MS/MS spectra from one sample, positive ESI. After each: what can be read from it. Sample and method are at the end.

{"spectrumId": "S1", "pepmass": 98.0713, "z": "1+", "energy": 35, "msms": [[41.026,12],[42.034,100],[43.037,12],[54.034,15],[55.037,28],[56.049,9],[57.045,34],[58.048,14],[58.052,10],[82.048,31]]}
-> Ion formula C4H8N3+; adduct and structure open. It comes off at 904 s.

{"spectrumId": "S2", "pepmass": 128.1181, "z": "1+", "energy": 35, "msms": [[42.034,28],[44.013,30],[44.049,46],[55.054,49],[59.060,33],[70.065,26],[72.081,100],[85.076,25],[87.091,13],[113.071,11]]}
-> Ion formula C6H14N3+; adduct and structure open. It comes off at 904 s.
Structure candidates for C6H13N3 [M+H]+, most likely first: 16% 5-methyl-3-propan-2-yl-2,3-dihydro-1H-1,2,4-triazole, CC1=NC(C(C)C)NN1; 9% CC1=NC(C)C(C)NN1 (in silico); 75% other

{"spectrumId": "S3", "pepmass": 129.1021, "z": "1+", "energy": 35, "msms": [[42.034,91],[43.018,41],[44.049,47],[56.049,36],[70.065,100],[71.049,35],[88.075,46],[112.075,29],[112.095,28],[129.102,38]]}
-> Ion formula C6H13N2O+; adduct and structure open. It comes off at 904 s.

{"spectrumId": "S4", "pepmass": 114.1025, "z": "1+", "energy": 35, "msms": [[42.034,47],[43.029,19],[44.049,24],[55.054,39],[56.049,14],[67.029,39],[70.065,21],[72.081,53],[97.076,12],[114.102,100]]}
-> Likely formula C5H11N3 ([M+H]+, ion C5H12N3+). It comes off at 904 s.
Structure candidates for C5H11N3 [M+H]+, most likely first: 44% 4,5-dimethyl-4,5-dihydro-1H-imidazol-2-amine, CC1N=C(N)NC1C; 4% 6-methyl-1,4,5,6-tetrahydropyrimidin-2-amine, CC1CCN=C(N)N1; 52% other

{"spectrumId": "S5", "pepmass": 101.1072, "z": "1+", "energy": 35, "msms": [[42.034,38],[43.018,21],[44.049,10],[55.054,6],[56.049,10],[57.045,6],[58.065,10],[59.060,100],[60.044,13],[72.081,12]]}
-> Likely formula C5H12N2 ([M+H]+, ion C5H13N2+). It comes off at 904 s.

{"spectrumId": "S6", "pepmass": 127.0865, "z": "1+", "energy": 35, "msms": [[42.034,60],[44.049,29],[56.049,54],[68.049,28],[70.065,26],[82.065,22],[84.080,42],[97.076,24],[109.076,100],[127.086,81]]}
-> Likely formula C6H10N2O ([M+H]+, ion C6H11N2O+). It comes off at 904 s.

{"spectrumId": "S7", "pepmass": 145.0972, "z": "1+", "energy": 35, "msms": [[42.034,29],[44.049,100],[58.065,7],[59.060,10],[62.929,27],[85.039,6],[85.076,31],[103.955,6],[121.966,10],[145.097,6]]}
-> Likely formula C6H12N2O2 ([M+H]+, ion C6H13N2O2+). It comes off at 905 s.

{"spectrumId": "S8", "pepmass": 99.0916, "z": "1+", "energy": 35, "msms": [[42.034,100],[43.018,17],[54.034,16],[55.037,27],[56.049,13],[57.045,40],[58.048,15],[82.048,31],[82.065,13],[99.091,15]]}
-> Ion formula C5H11N2+; adduct and structure open. It comes off at 905 s.

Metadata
Species: Homo sapiens
Acquired on: Thermo Orbitrap Fusion Lumos Tribrid
Treatment: untreated control
Material: CAR-T cells
Method: HILIC positive mode
Health: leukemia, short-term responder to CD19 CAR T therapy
Run details: outcome: Short term responders
Study: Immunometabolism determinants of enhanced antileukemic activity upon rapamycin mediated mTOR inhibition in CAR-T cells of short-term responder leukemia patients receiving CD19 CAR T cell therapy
